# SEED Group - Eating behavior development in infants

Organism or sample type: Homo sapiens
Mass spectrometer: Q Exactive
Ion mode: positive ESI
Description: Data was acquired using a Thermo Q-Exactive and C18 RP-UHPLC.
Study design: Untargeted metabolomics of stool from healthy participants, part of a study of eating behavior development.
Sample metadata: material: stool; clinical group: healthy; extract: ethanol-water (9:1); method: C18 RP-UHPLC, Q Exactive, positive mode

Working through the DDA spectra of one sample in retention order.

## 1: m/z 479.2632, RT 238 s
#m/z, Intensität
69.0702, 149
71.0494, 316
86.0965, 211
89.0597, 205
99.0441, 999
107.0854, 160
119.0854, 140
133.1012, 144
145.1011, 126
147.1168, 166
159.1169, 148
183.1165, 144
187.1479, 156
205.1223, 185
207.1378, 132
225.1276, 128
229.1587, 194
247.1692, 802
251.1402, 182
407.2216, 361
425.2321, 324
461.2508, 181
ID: Precursor ion composition C26H39O8+; no structure assigned.
Annotated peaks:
- 69.0702 = C5H9+
- 71.0494 = C4H7O+
- 89.0597 = C4H9O2+
- 99.0441 = C5H7O2+
- 107.0854 = C8H11+
- 119.0854 = C9H11+
- 133.1012 = C10H13+
- 145.1011 = C11H13+
- 147.1168 = C11H15+
- 159.1169 = C12H15+
- 183.1165 = C14H15+
- 187.1479 = C14H19+
- 205.1223 = C13H17O2+
- 207.1378 = C13H19O2+
- 225.1276 = C16H17O+
- 229.1587 = C16H21O+
- 247.1692 = C16H23O2+
- 407.2216 = C26H31O4+ loss of H8O4
- 425.2321 = C26H33O5+ loss of 3 H2O
- 461.2508 = C26H37O7+ loss of H2O

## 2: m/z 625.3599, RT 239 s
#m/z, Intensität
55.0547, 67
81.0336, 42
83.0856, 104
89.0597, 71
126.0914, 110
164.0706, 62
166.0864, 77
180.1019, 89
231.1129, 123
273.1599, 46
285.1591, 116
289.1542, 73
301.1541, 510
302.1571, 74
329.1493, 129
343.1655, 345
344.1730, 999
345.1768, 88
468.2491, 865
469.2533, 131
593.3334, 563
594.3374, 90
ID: Ion C34H49N4O7+, likely [M+H]+ of C34H48N4O7; structure open. Class: Tetrapyrroles and derivatives. Estimated probability 0.96.
Annotated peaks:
- 55.0547 = C4H7+
- 81.0336 = C5H5O+
- 83.0856 = C6H11+
- 126.0914 = C7H12NO+
- 164.0706 = C9H10NO2+
- 166.0864 = C9H12NO2+
- 180.1019 = C10H14NO2+
- 231.1129 = C13H15N2O2+
- 273.1599 = C16H21N2O2+
- 285.1591 = C17H21N2O2+
- 289.1542 = C16H21N2O3+
- 301.1541 = C17H21N2O3+
- 329.1493 = C18H21N2O4+
- 343.1655 = C19H23N2O4+
- 344.1730 = C19H24N2O4+•
- 468.2491 = C26H34N3O5+
- 593.3334 = C33H45N4O6+ loss of CH4O

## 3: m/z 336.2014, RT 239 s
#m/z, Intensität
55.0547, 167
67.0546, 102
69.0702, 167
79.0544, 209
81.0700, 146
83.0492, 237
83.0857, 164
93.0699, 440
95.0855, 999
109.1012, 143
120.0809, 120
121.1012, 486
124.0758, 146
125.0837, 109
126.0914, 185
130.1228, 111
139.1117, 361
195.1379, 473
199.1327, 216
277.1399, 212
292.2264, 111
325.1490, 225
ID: Ion C15H30NO7+, likely [M+NH4]+ of C15H26O7; structure open. Estimated probability 0.93.
Annotated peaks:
- 55.0547 = C4H7+
- 67.0546 = C5H7+
- 69.0702 = C5H9+
- 79.0544 = C6H7+
- 81.0700 = C6H9+
- 83.0492 = C5H7O+
- 83.0857 = C6H11+
- 93.0699 = C7H9+
- 95.0855 = C7H11+
- 109.1012 = C8H13+
- 139.1117 = C9H15O+
- 195.1379 = C12H19O2+
- 199.1327 = C11H19O3+

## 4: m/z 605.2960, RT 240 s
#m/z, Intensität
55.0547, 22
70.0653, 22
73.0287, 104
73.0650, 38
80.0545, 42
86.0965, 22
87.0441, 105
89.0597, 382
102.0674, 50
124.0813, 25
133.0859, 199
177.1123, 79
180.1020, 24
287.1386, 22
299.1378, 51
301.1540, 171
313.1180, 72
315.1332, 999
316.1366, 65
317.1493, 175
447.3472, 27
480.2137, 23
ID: The ion is C33H41N4O7+. Class: Tetrapyrroles and derivatives. Estimated probability 0.98.
Annotated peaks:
- 73.0287 = C3H5O2+
- 87.0441 = C4H7O2+
- 299.1378 = C17H19N2O3+
- 301.1540 = C17H21N2O3+
- 313.1180 = C17H17N2O4+
- 315.1332 = C17H19N2O4+
- 317.1493 = C17H21N2O4+

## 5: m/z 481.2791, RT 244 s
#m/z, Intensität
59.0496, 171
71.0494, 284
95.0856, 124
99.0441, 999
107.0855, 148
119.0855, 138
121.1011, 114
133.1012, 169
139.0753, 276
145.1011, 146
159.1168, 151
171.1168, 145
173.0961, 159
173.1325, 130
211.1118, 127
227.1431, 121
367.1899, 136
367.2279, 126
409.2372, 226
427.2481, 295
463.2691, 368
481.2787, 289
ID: Ion formula probably C26H41O8+. Estimated probability 0.84.
Annotated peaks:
- 59.0496 = C3H7O+
- 71.0494 = C4H7O+
- 95.0856 = C7H11+
- 99.0441 = C5H7O2+
- 107.0855 = C8H11+
- 119.0855 = C9H11+
- 133.1012 = C10H13+
- 139.0753 = C8H11O2+
- 145.1011 = C11H13+
- 159.1168 = C12H15+
- 171.1168 = C13H15+
- 173.0961 = C12H13O+
- 173.1325 = C13H17+
- 211.1118 = C15H15O+
- 227.1431 = C16H19O+
- 367.1899 = C23H27O4+
- 367.2279 = C24H31O3+
- 409.2372 = C26H33O4+ loss of H8O4
- 427.2481 = C26H35O5+ loss of 3 H2O
- 463.2691 = C26H39O7+ loss of H2O
- 481.2787 = precursor

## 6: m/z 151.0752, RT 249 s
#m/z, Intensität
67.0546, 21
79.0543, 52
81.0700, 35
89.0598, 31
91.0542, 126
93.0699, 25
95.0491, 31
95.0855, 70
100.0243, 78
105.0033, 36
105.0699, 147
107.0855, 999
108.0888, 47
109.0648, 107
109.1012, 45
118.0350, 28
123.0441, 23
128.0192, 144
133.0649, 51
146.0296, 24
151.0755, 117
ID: Ion C9H11O2+, likely [M+H]+ of C9H10O2; structure open. Class: Benzene and substituted derivatives. Estimated probability 0.94.
Annotated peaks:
- 79.0543 = C6H7+ loss of C3H4O2
- 91.0542 = C7H7+ loss of C2H4O2
- 95.0855 = C7H11+ loss of C2O2
- 105.0699 = C8H9+ loss of CH2O2
- 107.0855 = C8H11+ loss of CO2
- 109.0648 = C7H9O+ loss of C2H2O
- 133.0649 = C9H9O+ loss of H2O
- 151.0755 = precursor
Chance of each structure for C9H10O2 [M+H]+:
- 0.22 3,4-Dimethylbenzoic acid, Cc1ccc(C(=O)O)cc1C
- 0.09 Hydrocinnamic acid, O=C(O)CCc1ccccc1
- 0.08 3,5-dimethylbenzoic acid, Cc1cc(C)cc(C(=O)O)c1
- 0.07 2,3-dimethylbenzoic acid, Cc1cccc(C(=O)O)c1C
- 0.05 2,4-dimethylbenzoic acid, Cc1ccc(C(=O)O)c(C)c1
- 0.49 other

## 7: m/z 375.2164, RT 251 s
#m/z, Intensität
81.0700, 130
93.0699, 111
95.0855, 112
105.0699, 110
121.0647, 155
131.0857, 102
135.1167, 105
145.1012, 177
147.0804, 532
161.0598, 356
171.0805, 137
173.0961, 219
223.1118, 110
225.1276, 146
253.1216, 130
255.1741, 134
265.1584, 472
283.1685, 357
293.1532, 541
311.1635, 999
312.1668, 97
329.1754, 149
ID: Ion C22H31O5+, likely [M+H]+ of C22H30O5; structure open. Estimated probability 0.97.
Annotated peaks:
- 81.0700 = C6H9+
- 93.0699 = C7H9+
- 95.0855 = C7H11+
- 105.0699 = C8H9+
- 121.0647 = C8H9O+
- 131.0857 = C10H11+
- 135.1167 = C10H15+
- 145.1012 = C11H13+
- 147.0804 = C10H11O+
- 161.0598 = C10H9O2+
- 171.0805 = C12H11O+
- 173.0961 = C12H13O+
- 225.1276 = C16H17O+
- 255.1741 = C18H23O+
- 265.1584 = C19H21O+
- 283.1685 = C19H23O2+ loss of C3H8O3
- 293.1532 = C20H21O2+ loss of C2H10O3
- 311.1635 = C20H23O3+ loss of C2H8O2
- 329.1754 = C20H25O4+ loss of C2H6O

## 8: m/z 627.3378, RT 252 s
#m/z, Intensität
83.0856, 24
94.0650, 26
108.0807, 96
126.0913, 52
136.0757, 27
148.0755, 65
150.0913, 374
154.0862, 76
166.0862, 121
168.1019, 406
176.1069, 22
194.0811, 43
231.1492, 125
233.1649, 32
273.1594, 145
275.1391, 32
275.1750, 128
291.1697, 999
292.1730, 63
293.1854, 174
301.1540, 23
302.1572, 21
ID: The ion is C33H47N4O8+. Class: Tetrapyrroles and derivatives. Estimated probability 0.93.
Annotated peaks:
- 108.0807 = C7H10N+
- 126.0913 = C7H12NO+
- 148.0755 = C9H10NO+
- 150.0913 = C9H12NO+
- 154.0862 = C8H12NO2+
- 166.0862 = C9H12NO2+
- 168.1019 = C9H14NO2+
- 194.0811 = C10H12NO3+
- 231.1492 = C14H19N2O+
- 273.1594 = C16H21N2O2+
- 275.1750 = C16H23N2O2+
- 291.1697 = C16H23N2O3+
- 293.1854 = C16H25N2O3+

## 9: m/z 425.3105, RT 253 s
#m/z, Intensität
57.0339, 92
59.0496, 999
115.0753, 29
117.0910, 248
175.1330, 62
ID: [M+H]+ of PPG (7) (C21H44O8); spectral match. CC(O)COC(C)COC(C)COC(C)COC(C)COC(C)COC(C)CO A positional isomer or stereoisomer could give the same spectrum. (Organic oxygen compounds / Organooxygen compounds).
Annotated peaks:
- 57.0339 = C3H5O+
- 59.0496 = C3H7O+
- 115.0753 = C6H11O2+
- 117.0910 = C6H13O2+
- 175.1330 = C9H19O3+

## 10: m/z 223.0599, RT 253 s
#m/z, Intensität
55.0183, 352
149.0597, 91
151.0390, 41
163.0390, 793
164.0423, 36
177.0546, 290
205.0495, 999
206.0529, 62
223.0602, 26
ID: The ion is C11H11O5+. Estimated probability 1.00.
Annotated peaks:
- 55.0183 = C3H3O+
- 149.0597 = C9H9O2+ loss of C2H2O3
- 151.0390 = C8H7O3+ loss of C3H4O2
- 163.0390 = C9H7O3+ loss of C2H4O2
- 177.0546 = C10H9O3+ loss of CH2O2
- 205.0495 = C11H9O4+ loss of H2O
- 223.0602 = precursor

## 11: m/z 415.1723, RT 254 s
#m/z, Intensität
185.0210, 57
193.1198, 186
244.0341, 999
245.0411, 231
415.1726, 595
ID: Ion C21H28NaO7+, likely [M+Na]+ of C21H28O7; structure open. Class: Coumarins and derivatives. Estimated probability 0.99.
Annotated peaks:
- 185.0210 = C9H6NaO3+
- 193.1198 = C10H18NaO2+
- 244.0341 = C11H9NaO5+•
- 245.0411 = C11H10NaO5+
- 415.1726 = precursor
Chance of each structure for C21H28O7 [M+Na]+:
- 0.14 CC(=CCOc1c(CCC(=O)O)c(O)cc2occc12)CCC(O)C(C)(C)O
- 0.12 COc1cc2ccc(=O)oc2c(OC)c1OCC=C(C)CCC(O)C(C)(C)O (in silico)
- 0.05 Altissimacoumarin C, COc1cc2ccc(=O)oc2c(OC)c1OCC(O)C(C)(O)CCC=C(C)C
- 0.69 other

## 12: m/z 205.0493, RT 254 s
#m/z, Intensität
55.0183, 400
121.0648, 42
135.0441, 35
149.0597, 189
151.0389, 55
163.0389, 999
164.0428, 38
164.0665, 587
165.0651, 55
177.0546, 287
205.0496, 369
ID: The ion is C11H9O4+. Estimated probability 0.99.
Annotated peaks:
- 55.0183 = C3H3O+
- 121.0648 = C8H9O+ loss of C3O3
- 149.0597 = C9H9O2+ loss of C2O2
- 151.0389 = C8H7O3+ loss of C3H2O
- 163.0389 = C9H7O3+ loss of C2H2O
- 177.0546 = C10H9O3+ loss of CO
- 205.0496 = precursor

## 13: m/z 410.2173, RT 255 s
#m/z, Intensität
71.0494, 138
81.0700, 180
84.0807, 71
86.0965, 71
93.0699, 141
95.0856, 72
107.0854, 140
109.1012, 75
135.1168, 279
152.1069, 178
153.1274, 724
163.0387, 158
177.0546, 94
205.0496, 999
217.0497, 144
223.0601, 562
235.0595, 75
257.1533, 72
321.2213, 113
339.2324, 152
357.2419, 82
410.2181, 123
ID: Ion C21H32NO7+, likely [M+NH4]+ of C21H28O7; structure open. Estimated probability 0.97.
Annotated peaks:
- 71.0494 = C4H7O+
- 81.0700 = C6H9+
- 93.0699 = C7H9+
- 95.0856 = C7H11+
- 107.0854 = C8H11+
- 109.1012 = C8H13+
- 135.1168 = C10H15+
- 152.1069 = C9H14NO+
- 153.1274 = C10H17O+
- 163.0387 = C9H7O3+
- 177.0546 = C10H9O3+
- 205.0496 = C11H9O4+
- 217.0497 = C12H9O4+
- 223.0601 = C11H11O5+
- 235.0595 = C12H11O5+
- 257.1533 = C17H21O2+
- 410.2181 = precursor
Chance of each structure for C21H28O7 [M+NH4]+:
- 0.22 CC(=CCOc1c(CCC(=O)O)c(O)cc2occc12)CCC(O)C(C)(C)O
- 0.78 other

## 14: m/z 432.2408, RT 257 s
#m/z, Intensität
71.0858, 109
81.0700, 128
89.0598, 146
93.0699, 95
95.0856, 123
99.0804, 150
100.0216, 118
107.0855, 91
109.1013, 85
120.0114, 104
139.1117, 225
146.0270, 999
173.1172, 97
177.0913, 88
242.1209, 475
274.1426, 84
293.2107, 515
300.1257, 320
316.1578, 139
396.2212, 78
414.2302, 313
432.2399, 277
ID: Ion C21H38NO6S+, likely [M+H]+ of C21H37NO6S; structure open. Estimated probability 0.86.
Annotated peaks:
- 71.0858 = C5H11+
- 81.0700 = C6H9+
- 93.0699 = C7H9+
- 95.0856 = C7H11+
- 99.0804 = C6H11O+
- 100.0216 = C4H6NS+
- 107.0855 = C8H11+
- 109.1013 = C8H13+
- 120.0114 = C3H6NO2S+
- 139.1117 = C9H15O+
- 146.0270 = C5H8NO2S+
- 173.1172 = C9H17O3+
- 177.0913 = C11H13O2+
- 242.1209 = C12H20NO2S+
- 293.2107 = C18H29O3+
- 300.1257 = C14H22NO4S+
- 316.1578 = C15H26NO4S+
- 396.2212 = C21H34NO4S+ loss of 2 H2O
- 414.2302 = C21H36NO5S+ loss of H2O
- 432.2399 = precursor

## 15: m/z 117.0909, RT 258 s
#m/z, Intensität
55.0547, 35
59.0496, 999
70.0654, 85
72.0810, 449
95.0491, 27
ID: The ion is C6H13O2+. Estimated probability 1.00.
Annotated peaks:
- 59.0496 = C3H7O+ loss of C3H6O

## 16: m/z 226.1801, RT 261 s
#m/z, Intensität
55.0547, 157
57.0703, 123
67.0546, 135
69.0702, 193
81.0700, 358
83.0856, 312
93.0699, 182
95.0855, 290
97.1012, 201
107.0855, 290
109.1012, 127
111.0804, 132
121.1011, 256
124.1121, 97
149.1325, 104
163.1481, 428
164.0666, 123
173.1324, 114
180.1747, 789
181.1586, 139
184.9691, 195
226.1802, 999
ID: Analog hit: FA 13:1;O2 | [M+H-H2O]+ | delta -0.9840 | +HN -O. That gives C13H24NO2+. Reads as O replaced by NH (such as acid to amide). The link is tentative.
Annotated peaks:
- 55.0547 = C4H7+
- 57.0703 = C4H9+
- 67.0546 = C5H7+
- 69.0702 = C5H9+
- 81.0700 = C6H9+
- 83.0856 = C6H11+
- 93.0699 = C7H9+
- 95.0855 = C7H11+
- 97.1012 = C7H13+
- 107.0855 = C8H11+
- 109.1012 = C8H13+
- 111.0804 = C7H11O+
- 124.1121 = C8H14N+
- 163.1481 = C12H19+ loss of CH5NO2
- 180.1747 = C12H22N+ loss of CH2O2
- 181.1586 = C12H21O+ loss of CH3NO
- 226.1802 = precursor

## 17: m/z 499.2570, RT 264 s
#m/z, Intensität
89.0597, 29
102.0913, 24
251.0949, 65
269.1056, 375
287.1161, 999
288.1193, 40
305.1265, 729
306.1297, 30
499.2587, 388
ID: No annotation.

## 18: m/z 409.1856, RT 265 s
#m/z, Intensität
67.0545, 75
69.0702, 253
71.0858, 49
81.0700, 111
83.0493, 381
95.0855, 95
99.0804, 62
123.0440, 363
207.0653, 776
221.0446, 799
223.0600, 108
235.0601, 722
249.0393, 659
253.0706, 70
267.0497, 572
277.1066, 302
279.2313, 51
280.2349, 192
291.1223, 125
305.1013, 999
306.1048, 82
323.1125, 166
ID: Ion C21H29O8+, likely [M+H]+ of C21H28O8; structure open. Estimated probability 0.90.
Annotated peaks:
- 67.0545 = C5H7+
- 69.0702 = C5H9+
- 71.0858 = C5H11+
- 81.0700 = C6H9+
- 83.0493 = C5H7O+
- 95.0855 = C7H11+
- 99.0804 = C6H11O+
- 123.0440 = C7H7O2+
- 207.0653 = C11H11O4+
- 221.0446 = C11H9O5+
- 223.0600 = C11H11O5+
- 235.0601 = C12H11O5+
- 249.0393 = C12H9O6+
- 253.0706 = C12H13O6+
- 267.0497 = C12H11O7+
- 277.1066 = C15H17O5+
- 291.1223 = C16H19O5+
- 305.1013 = C16H17O6+
- 323.1125 = C16H19O7+ loss of C5H10O

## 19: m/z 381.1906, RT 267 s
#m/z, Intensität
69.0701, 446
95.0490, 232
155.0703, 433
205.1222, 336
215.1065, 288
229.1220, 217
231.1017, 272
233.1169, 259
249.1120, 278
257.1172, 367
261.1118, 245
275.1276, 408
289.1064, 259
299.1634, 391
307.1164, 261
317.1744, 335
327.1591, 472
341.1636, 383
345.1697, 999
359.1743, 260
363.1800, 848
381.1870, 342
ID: Ion C20H29O7+, likely [M+H]+ of C20H28O7; structure open. Estimated probability 0.95.
Annotated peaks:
- 69.0701 = C5H9+
- 95.0490 = C6H7O+
- 155.0703 = C8H11O3+
- 205.1222 = C13H17O2+
- 215.1065 = C14H15O2+
- 229.1220 = C15H17O2+
- 231.1017 = C14H15O3+
- 233.1169 = C14H17O3+
- 249.1120 = C14H17O4+
- 261.1118 = C15H17O4+
- 275.1276 = C16H19O4+
- 299.1634 = C19H23O3+ loss of CH6O4
- 307.1164 = C16H19O6+ loss of C4H10O
- 317.1744 = C19H25O4+ loss of CH2O2 + H2O
- 327.1591 = C20H23O4+ loss of 3 H2O
- 345.1697 = C20H25O5+ loss of 2 H2O
- 363.1800 = C20H27O6+ loss of H2O
- 381.1870 = precursor
Chance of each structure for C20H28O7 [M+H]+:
- 0.32 CC(C)=CCC1(O)C(=O)C(C(=O)C(C)C)=C(O)C1(O)C(=O)C=CC(C)(C)O
- 0.04 CC(C)=CC1OC(C)(C)C2CC3(O)C(=O)C(C(=O)C(C)C)=C(O)C3(O)C12O
- 0.03 CC(C)=CC1C(=O)C2(O)C(O)=C(C(=O)C(C)C)C(=O)C2(O)CC1C(C)(C)O
- 0.61 other

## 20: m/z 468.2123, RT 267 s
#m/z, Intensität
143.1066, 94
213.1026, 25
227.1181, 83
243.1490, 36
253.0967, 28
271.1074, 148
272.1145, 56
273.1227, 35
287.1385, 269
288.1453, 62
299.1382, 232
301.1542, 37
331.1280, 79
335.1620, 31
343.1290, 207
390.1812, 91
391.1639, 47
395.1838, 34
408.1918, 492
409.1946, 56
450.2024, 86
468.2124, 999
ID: Ion C25H30N3O6+, likely [M+H]+ of C25H29N3O6; structure open. Class: Tetrapyrroles and derivatives. Estimated probability 0.98.
Annotated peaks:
- 143.1066 = C8H15O2+
- 213.1026 = C13H13N2O+
- 227.1181 = C14H15N2O+
- 243.1490 = C15H19N2O+
- 253.0967 = C15H13N2O2+
- 271.1074 = C15H15N2O3+
- 272.1145 = C15H16N2O3+•
- 273.1227 = C15H17N2O3+
- 287.1385 = C16H19N2O3+
- 288.1453 = C13H22NO6+
- 299.1382 = C17H19N2O3+
- 301.1542 = C17H21N2O3+
- 331.1280 = C17H19N2O5+
- 343.1290 = C18H19N2O5+
- 390.1812 = C23H24N3O3+ loss of C2H6O3
- 391.1639 = C23H23N2O4+ loss of C2H7NO2
- 408.1918 = C23H26N3O4+ loss of C2H4O2
- 450.2024 = C25H28N3O5+ loss of H2O
- 468.2124 = precursor
Chance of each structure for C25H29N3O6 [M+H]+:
- 0.10 CCC1=C(C)C(=Cc2[nH]c(C=C3NC(=O)C(C)=C3CCC(=O)O)c(CCC(=O)O)c2C)NC1=O (in silico)
- 0.03 CCC1=C(C)C(=O)NC1=Cc1[nH]c(C=C2NC(=O)C(C)=C2CCC(=O)O)c(CCC(=O)O)c1C (in silico)
- 0.87 other

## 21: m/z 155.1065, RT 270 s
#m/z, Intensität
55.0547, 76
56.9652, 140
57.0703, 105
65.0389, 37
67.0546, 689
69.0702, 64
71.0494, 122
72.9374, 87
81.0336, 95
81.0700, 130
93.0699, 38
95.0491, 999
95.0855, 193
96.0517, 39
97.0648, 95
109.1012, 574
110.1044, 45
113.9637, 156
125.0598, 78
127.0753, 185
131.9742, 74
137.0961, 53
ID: The ion is C9H15O2+. Estimated probability 1.00.
Annotated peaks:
- 55.0547 = C4H7+
- 57.0703 = C4H9+ loss of C5H6O2
- 67.0546 = C5H7+ loss of C4H8O2
- 69.0702 = C5H9+ loss of C4H6O2
- 71.0494 = C4H7O+ loss of C5H8O
- 81.0336 = C5H5O+ loss of C4H10O
- 81.0700 = C6H9+ loss of C3H6O2
- 95.0491 = C6H7O+ loss of C3H8O
- 95.0855 = C7H11+ loss of C2H4O2
- 97.0648 = C6H9O+ loss of C3H6O
- 109.1012 = C8H13+ loss of CH2O2
- 125.0598 = C7H9O2+ loss of C2H6
- 127.0753 = C7H11O2+ loss of C2H4
- 137.0961 = C9H13O+ loss of H2O

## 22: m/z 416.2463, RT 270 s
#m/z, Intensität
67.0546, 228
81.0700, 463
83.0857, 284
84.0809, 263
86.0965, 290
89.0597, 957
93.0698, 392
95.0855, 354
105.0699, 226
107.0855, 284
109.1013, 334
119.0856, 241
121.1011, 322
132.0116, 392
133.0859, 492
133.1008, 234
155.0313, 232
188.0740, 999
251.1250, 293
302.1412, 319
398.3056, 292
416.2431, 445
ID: Ion formula probably C21H38NO5S+. Estimated probability 0.81.
Annotated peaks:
- 67.0546 = C5H7+
- 81.0700 = C6H9+
- 83.0857 = C6H11+
- 84.0809 = C5H10N+
- 86.0965 = C5H12N+
- 93.0698 = C7H9+
- 95.0855 = C7H11+
- 105.0699 = C8H9+
- 107.0855 = C8H11+
- 109.1013 = C8H13+
- 119.0856 = C9H11+
- 132.0116 = C4H6NO2S+
- 133.1008 = C10H13+
- 188.0740 = C8H14NO2S+
- 302.1412 = C14H24NO4S+
- 416.2431 = precursor

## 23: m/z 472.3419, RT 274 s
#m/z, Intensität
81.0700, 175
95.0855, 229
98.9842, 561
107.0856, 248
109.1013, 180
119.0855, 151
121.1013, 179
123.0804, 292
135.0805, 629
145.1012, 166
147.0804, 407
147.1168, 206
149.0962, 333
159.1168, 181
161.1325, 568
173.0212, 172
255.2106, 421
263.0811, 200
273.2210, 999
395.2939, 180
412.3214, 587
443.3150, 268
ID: The ion is C29H46NO4+. Class: Steroids and steroid derivatives. Estimated probability 0.99.
Annotated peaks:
- 81.0700 = C6H9+
- 95.0855 = C7H11+
- 107.0856 = C8H11+
- 109.1013 = C8H13+
- 119.0855 = C9H11+
- 123.0804 = C8H11O+
- 135.0805 = C9H11O+
- 145.1012 = C11H13+
- 147.0804 = C10H11O+
- 147.1168 = C11H15+
- 149.0962 = C10H13O+
- 159.1168 = C12H15+
- 161.1325 = C12H17+
- 255.2106 = C19H27+
- 273.2210 = C19H29O+
- 395.2939 = C27H39O2+ loss of C2H7NO2
- 412.3214 = C27H42NO2+ loss of C2H4O2
- 443.3150 = C28H43O4+ loss of CH3N

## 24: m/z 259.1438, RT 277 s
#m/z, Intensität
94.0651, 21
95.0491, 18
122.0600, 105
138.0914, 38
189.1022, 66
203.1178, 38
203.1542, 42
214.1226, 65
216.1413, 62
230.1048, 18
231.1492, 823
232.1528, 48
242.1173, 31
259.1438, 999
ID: The ion is C15H19N2O2+. Estimated probability 1.00.
Annotated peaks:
- 122.0600 = C7H8NO+
- 138.0914 = C8H12NO+
- 189.1022 = C11H13N2O+ loss of C4H6O
- 203.1178 = C12H15N2O+ loss of C3H4O
- 203.1542 = C13H19N2+ loss of C2O2
- 214.1226 = C14H16NO+ loss of CH3NO
- 231.1492 = C14H19N2O+ loss of CO
- 259.1438 = precursor

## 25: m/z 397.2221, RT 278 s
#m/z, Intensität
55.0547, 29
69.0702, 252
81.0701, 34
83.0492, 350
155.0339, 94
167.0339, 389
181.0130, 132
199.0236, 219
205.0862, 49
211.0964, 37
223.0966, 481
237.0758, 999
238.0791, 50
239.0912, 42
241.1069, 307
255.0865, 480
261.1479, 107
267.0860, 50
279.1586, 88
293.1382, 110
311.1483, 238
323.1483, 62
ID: Ion C21H33O7+, likely [M+H]+ of C21H32O7; structure open. Estimated probability 0.97.
Annotated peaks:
- 69.0702 = C5H9+
- 83.0492 = C5H7O+
- 155.0339 = C7H7O4+
- 167.0339 = C8H7O4+
- 181.0130 = C8H5O5+
- 199.0236 = C8H7O6+
- 205.0862 = C12H13O3+
- 223.0966 = C12H15O4+
- 237.0758 = C12H13O5+
- 239.0912 = C12H15O5+
- 241.1069 = C12H17O5+
- 255.0865 = C12H15O6+
- 261.1479 = C16H21O3+
- 267.0860 = C13H15O6+
- 279.1586 = C16H23O4+
- 293.1382 = C16H21O5+
- 311.1483 = C16H23O6+ loss of C5H10O
- 323.1483 = C17H23O6+ loss of C4H10O
